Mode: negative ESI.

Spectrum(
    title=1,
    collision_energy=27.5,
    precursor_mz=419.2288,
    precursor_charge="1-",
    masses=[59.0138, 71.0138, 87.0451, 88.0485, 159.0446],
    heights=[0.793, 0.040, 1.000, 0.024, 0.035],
    annotation=["C2H3O2-", "C3H3O2-", "C4H7O2-", "", ""]
)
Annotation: Composition C20H35O9-; not identified further.

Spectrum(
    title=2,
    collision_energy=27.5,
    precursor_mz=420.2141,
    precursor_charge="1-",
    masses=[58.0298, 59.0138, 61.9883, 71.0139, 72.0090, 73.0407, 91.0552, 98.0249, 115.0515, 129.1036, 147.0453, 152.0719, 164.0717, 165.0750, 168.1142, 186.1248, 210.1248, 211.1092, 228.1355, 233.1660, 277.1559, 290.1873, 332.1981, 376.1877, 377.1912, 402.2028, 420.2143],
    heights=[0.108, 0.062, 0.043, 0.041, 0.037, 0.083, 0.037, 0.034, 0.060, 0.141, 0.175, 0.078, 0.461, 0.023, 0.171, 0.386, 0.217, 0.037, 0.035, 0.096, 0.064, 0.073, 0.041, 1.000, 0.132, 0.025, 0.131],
    annotation=["C2H4NO-", "C2H3O2-", "", "C3H3O2-", "", "C2H5N2O-", "", "", "C4H7N2O2-", "C6H13N2O-", "C9H7O2-", "C8H10NO2-", "C9H10NO2-", "", "C8H14N3O-", "C8H16N3O2-", "C10H16N3O2-", "", "", "C14H21N2O-", "C15H21N2O3-", "C16H24N3O2-", "C18H26N3O3- loss of C3H4O3", "C19H26N3O5- loss of C2H4O", "", "", "C21H30N3O6- (precursor)"]
)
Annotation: Ion C21H30N3O6-, likely [M-H]- of C21H31N3O6; structure open.
Candidates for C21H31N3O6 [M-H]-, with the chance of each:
CC(=O)NC(C(=O)NC(CC(C)C)C(=O)NC(Cc1ccccc1)C(=O)O)C(C)O (in silico), p=0.11
CCC(C)C(NC(=O)C(NC(C)=O)C(C)O)C(=O)NC(Cc1ccccc1)C(=O)O (in silico), p=0.05
something else, p=0.84

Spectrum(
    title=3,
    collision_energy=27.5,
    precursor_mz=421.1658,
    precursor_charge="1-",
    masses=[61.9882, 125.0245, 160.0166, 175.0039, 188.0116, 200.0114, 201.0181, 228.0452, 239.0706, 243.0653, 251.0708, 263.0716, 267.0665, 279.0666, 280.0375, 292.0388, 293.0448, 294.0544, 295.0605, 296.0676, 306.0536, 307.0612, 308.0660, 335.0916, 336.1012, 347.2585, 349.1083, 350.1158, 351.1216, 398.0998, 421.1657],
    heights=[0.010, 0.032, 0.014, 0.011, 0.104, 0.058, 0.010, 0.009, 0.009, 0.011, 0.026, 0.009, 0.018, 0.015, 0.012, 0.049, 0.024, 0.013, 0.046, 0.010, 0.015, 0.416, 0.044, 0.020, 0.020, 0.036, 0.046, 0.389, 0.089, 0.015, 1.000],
    annotation=["", "C6H5O3-", "", "", "", "", "", "", "", "", "", "", "C16H11O4-", "", "", "", "", "", "", "", "", "C18H11O5-", "", "", "", "", "C21H17O5- loss of C4H8O", "C21H18O5-•", "", "", "C25H25O6- (precursor)"]
)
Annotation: Ion C25H25O6-, likely [M-H]- of C25H26O6; structure open.

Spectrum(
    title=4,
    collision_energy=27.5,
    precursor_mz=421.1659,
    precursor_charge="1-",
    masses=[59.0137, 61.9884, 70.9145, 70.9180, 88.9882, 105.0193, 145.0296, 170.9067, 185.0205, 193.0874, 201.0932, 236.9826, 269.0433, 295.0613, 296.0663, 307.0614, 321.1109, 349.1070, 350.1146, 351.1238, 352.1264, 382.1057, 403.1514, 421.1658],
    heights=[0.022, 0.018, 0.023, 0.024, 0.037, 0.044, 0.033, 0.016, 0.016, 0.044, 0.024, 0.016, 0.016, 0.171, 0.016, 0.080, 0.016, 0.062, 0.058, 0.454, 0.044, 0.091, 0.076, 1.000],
    annotation=["C2H3O2-", "", "", "", "C2HO4-", "C3H5O4-", "C9H5O2-", "", "", "C11H13O3-", "C13H13O2-", "", "", "C17H11O5-", "", "C18H11O5-", "", "", "", "C21H19O5- loss of C4H6O", "", "", "", "C25H25O6- (precursor)"]
)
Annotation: Ion C25H25O6-, likely [M-H]- of C25H26O6; structure open.
Candidates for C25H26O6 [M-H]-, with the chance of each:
C=C(C)C(O)Cc1c(O)c(CC=C(C)C)c2occ(-c3ccc(O)cc3)c(=O)c2c1O, p=0.17
C=C(C)C(O)Cc1c(O)c(C(=O)CC(C)C)c(O)c2c(-c3ccccc3)cc(=O)oc12, p=0.12
C=C(C)C(O)Cc1c(O)c(CC=C(C)C)c(O)c2c(=O)c(-c3ccc(O)cc3)coc12, p=0.10
C=C(C)C(O)Cc1c(O)c(C(=O)C(C)CC)c(O)c2c(-c3ccccc3)cc(=O)oc12, p=0.07
C=C(C)C(O)Cc1cc(-c2coc3cc(O)c(CC=C(C)C)c(O)c3c2=O)ccc1O, p=0.06
something else, p=0.48

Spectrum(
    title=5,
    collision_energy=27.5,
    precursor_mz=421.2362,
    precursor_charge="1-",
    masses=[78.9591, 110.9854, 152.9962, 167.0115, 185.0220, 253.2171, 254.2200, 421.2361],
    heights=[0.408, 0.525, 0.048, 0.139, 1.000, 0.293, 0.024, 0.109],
    annotation=["O3P-", "CH4O4P-", "C3H6O5P-", "C4H8O5P-", "C4H10O6P-", "C16H29O2-", "", "C20H38O7P- (precursor)"]
)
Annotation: Ion C20H38O7P-, likely [M-H]- of C20H39O7P; structure open. Class: Glycerophospholipids.
Candidates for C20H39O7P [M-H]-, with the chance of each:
CCCCCCC=CCCCCCCCC(=O)OCC(O)COP(=O)(O)OC (in silico), p=0.17
something else, p=0.83

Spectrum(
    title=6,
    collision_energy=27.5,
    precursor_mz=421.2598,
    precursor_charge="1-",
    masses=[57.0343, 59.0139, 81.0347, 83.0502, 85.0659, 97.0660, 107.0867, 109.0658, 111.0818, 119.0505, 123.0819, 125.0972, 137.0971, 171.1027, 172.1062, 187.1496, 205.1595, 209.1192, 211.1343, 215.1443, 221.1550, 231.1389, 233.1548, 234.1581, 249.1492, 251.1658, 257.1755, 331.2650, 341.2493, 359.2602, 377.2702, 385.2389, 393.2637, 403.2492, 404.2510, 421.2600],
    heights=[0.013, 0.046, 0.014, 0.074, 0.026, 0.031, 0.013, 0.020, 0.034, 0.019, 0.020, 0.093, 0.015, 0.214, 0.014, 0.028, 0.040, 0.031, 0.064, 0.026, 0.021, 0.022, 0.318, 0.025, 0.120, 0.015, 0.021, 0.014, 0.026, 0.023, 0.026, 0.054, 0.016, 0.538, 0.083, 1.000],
    annotation=["", "C2H3O2-", "", "C5H7O-", "C5H9O-", "C6H9O-", "", "", "C7H11O-", "", "", "C8H13O-", "", "C9H15O3-", "", "C14H19-", "C14H21O-", "C12H17O3-", "C12H19O3-", "C15H19O-", "", "C15H19O2-", "C15H21O2-", "", "C15H21O3-", "", "", "", "C23H33O2- loss of CH4O4", "C23H35O3- loss of CH2O3", "C23H37O4- loss of CO2", "C24H33O4- loss of 2 H2O", "", "C24H35O5- loss of H2O", "", "C24H37O6- (precursor)"]
)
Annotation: Composition C24H37O6-; not identified further.

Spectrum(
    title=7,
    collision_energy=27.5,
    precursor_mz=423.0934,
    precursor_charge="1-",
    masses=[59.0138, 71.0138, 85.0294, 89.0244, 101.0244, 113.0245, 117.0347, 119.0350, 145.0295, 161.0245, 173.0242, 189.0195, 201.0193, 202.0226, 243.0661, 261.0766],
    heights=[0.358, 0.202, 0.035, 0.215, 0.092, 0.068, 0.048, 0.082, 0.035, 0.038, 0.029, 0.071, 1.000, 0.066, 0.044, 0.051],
    annotation=["C2H3O2-", "C3H3O2-", "", "C3H5O3-", "C4H5O3-", "C5H5O3-", "C8H5O-", "C4H7O4-", "", "", "", "", "", "", "C14H11O4-", "C14H13O5-"]
)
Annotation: Best ion formula, uncertain: C19H19O11-.

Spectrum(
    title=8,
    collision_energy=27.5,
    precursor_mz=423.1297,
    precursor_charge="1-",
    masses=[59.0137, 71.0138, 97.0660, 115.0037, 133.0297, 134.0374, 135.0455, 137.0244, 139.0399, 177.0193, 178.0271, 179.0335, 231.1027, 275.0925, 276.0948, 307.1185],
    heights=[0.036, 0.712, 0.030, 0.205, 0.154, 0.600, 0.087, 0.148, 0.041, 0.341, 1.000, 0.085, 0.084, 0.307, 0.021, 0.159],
    annotation=["", "C3H3O2-", "", "C4H3O4-", "C8H5O2-", "C8H6O2-•", "C8H7O2-", "C7H5O3-", "C7H7O3-", "C9H5O4-", "C9H6O4-•", "", "C14H15O3-", "C15H15O5-", "", "C16H19O6-"]
)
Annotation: Ion C20H23O10-, likely [M-H]- of C20H24O10; structure open.

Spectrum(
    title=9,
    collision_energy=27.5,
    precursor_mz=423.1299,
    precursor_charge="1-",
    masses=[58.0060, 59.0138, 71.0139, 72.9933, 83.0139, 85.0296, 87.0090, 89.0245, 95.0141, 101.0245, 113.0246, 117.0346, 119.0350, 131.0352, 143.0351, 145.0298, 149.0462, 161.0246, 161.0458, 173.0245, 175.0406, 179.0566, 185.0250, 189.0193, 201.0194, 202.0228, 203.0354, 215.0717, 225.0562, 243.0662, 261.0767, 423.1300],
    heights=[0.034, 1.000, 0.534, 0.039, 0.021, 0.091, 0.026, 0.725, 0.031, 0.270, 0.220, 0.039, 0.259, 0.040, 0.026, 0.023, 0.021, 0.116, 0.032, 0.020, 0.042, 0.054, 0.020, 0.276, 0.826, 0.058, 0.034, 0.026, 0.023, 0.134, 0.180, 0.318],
    annotation=["", "C2H3O2-", "C3H3O2-", "", "", "C4H5O2-", "", "C3H5O3-", "", "C4H5O3-", "C5H5O3-", "", "C4H7O4-", "C5H7O4-", "", "", "", "C9H5O3-", "", "", "C10H7O3-", "C6H11O6-", "", "", "", "", "", "", "", "C14H11O4-", "C14H13O5-", "C20H23O10- (precursor)"]
)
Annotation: Ion C20H23O10-, likely [M-H]- of C20H24O10; structure open.
Candidates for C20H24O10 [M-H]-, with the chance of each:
Apterin, CC(C)(OC1OC(CO)C(O)C(O)C1O)C1Oc2ccc3ccc(=O)oc3c2C1O, p=0.21
Smyrindioloside, CC(C)(OC1OC(CO)C(O)C(O)C1O)C1Oc2cc3oc(=O)ccc3cc2C1O, p=0.12
Praeroside II, CC1(C)Oc2ccc3ccc(=O)oc3c2C(O)C1OC1OC(CO)C(O)C(O)C1O, p=0.10
CC(C)(O)C1Oc2cc3oc(=O)ccc3cc2C1OC1OC(CO)C(O)C(O)C1O, p=0.04
something else, p=0.53

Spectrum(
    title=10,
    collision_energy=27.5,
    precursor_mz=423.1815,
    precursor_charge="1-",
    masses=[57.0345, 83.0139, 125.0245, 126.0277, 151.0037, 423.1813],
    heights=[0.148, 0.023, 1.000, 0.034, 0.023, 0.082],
    annotation=["C3H5O-", "", "C6H5O3-", "", "", "C25H27O6- (precursor)"]
)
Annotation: Ion C25H27O6-, likely [M-H]- of C25H28O6; structure open. Class: Flavonoids.
Candidates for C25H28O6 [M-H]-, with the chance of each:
Kuwanon E, CC(C)=CCCC(C)=CCc1cc(C2CC(=O)c3c(O)cc(O)cc3O2)c(O)cc1O, p=0.42
Sanggenol A, CC(C)=CCCC(C)=CCc1c(O)ccc(C2CC(=O)c3c(O)cc(O)cc3O2)c1O, p=0.15
CC(C)=CCCC(C)=CCc1c(O)ccc(C2COc3cc(O)cc(O)c3C2=O)c1O, p=0.07
CC(C)=CCc1cc(C2CC(=O)c3c(O)cc(O)cc3O2)c(O)c(CC=C(C)C)c1O, p=0.05
something else, p=0.31

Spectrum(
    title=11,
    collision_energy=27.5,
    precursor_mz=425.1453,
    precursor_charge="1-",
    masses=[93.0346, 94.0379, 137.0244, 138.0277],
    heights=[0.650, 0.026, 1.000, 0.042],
    annotation=["C6H5O-", "", "C7H5O3-", ""]
)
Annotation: Ion C20H25O10-, likely [M-H]- of C20H26O10; structure open.

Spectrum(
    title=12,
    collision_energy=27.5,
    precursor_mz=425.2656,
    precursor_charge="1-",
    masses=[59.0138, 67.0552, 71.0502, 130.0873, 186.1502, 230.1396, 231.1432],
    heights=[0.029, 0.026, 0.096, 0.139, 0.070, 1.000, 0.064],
    annotation=["", "", "C4H7O-", "C6H12NO2-", "C10H20NO2-", "C11H20NO4-", ""]
)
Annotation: Ion C22H37N2O6-, likely [M-H]- of C22H38N2O6; structure open. Class: Peptidomimetics.
Candidates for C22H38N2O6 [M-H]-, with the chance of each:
Angolide, CCC(C)C1N=C(O)C(C(C)C)OC(=O)C(C(C)CC)N=C(O)C(C(C)C)OC1=O, p=0.34
CC(C)CC1NC(=O)C(C(C)C)OC(=O)C(CC(C)C)NC(=O)C(C(C)C)OC1=O (in silico), p=0.06
CC(C)C1OC(=O)C(C(C)C)N(C)C(=O)C(C(C)C)OC(=O)C(C(C)C)N(C)C1=O, p=0.06
something else, p=0.54

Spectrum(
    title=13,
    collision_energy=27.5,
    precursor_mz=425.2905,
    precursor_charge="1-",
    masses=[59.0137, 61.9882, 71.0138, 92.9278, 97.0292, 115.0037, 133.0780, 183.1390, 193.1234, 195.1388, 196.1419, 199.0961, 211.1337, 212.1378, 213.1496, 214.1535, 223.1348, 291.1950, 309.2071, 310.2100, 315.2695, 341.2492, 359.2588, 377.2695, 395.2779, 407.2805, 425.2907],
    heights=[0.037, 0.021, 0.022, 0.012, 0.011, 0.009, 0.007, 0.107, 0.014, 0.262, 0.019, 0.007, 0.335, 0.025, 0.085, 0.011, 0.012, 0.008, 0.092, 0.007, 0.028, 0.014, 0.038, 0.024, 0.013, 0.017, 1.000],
    annotation=["C2H3O2-", "", "C3H3O2-", "", "", "", "", "C11H19O2-", "C12H17O2-", "C12H19O2-", "", "", "C12H19O3-", "", "C12H21O3-", "", "", "", "C18H29O4-", "", "C22H35O-", "C23H33O2- loss of CH8O4", "C23H35O3- loss of CH6O3", "C23H37O4- loss of CH4O2", "", "C24H39O5- loss of H2O", "C24H41O6- (precursor)"]
)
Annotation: Composition C24H41O6-; not identified further. Class: Fatty Acyls.

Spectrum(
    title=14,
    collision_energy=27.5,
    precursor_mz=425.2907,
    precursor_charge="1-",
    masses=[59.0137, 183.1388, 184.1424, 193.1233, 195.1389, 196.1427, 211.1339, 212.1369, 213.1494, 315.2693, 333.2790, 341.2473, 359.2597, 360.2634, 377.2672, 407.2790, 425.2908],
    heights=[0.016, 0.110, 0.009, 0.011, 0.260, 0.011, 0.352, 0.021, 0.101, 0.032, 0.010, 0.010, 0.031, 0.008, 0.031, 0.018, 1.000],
    annotation=["C2H3O2-", "C11H19O2-", "", "", "C12H19O2-", "", "C12H19O3-", "", "C12H21O3-", "C22H35O-", "", "", "C23H35O3- loss of CH6O3", "", "", "", "C24H41O6- (precursor)"]
)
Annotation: Composition C24H41O6-; not identified further. Class: Fatty Acyls.

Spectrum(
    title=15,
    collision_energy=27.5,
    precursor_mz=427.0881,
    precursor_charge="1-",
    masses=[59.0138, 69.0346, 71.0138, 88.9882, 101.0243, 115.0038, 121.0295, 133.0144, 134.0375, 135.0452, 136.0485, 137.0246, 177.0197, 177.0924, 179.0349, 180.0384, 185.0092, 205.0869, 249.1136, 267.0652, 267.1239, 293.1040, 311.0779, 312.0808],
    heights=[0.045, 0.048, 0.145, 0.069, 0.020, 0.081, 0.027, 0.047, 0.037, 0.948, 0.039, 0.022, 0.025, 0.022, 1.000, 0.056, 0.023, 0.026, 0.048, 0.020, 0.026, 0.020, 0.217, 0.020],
    annotation=["C2H3O2-", "C4H5O-", "C3H3O2-", "C2HO4-", "", "C4H3O4-", "", "C4H5O5-", "", "C8H7O2-", "", "", "", "", "C9H7O4-", "", "", "", "C14H17O4-", "", "", "", "C14H15O8-", ""]
)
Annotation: Ion C18H19O12-, likely [M-H]- of C18H20O12; structure open.

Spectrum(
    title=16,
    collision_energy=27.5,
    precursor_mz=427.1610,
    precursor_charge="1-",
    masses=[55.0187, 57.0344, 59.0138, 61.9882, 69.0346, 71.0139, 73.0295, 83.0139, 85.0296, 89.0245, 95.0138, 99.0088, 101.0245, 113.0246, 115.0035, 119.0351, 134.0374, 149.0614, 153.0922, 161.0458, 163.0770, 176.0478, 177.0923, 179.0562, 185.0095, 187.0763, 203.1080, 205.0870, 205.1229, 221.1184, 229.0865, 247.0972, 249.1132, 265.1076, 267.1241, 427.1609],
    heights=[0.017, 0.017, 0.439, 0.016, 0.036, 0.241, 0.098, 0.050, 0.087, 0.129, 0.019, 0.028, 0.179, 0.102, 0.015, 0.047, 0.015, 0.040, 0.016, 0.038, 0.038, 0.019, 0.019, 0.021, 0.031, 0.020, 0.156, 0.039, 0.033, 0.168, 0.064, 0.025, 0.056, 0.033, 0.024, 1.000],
    annotation=["", "", "C2H3O2-", "", "C4H5O-", "C3H3O2-", "C3H5O2-", "C4H3O2-", "C4H5O2-", "C3H5O3-", "C5H3O2-", "C4H3O3-", "C4H5O3-", "C5H5O3-", "", "C4H7O4-", "", "C9H9O2-", "", "C6H9O5-", "C10H11O2-", "", "C11H13O2-", "C6H11O6-", "C7H5O6-", "C12H11O2-", "C13H15O2-", "C12H13O3-", "C13H17O2-", "C13H17O3-", "C14H13O3-", "C14H15O4-", "C14H17O4-", "", "C14H19O5-", "C20H27O10- (precursor)"]
)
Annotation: Ion C20H27O10-, likely [M-H]- of C20H28O10; structure open.

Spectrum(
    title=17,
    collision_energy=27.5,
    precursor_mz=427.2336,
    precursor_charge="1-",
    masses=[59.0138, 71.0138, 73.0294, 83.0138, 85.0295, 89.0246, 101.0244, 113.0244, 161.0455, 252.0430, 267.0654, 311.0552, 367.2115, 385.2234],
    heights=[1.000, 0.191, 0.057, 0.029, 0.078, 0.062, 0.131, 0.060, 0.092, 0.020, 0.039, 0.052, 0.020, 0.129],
    annotation=["C2H3O2-", "C3H3O2-", "C3H5O2-", "", "C4H5O2-", "C3H5O3-", "C4H5O3-", "C5H5O3-", "C6H9O5-", "", "", "", "", "C20H33O7- loss of C2H2O"]
)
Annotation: Ion C22H35O8-, likely [M-H]- of C22H36O8; structure open.

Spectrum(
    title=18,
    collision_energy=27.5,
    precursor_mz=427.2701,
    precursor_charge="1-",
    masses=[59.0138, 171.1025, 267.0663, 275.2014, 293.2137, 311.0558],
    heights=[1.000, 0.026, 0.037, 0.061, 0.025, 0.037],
    annotation=["C2H3O2-", "", "", "C18H27O2-", "", ""]
)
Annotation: Composition C23H39O7-; not identified further.

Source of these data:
Species named by the depositors: Ficus carica
MS platform: Q Exactive
Project: Reference metabolome of Ficus carica, several tissues, redundant spectra removed
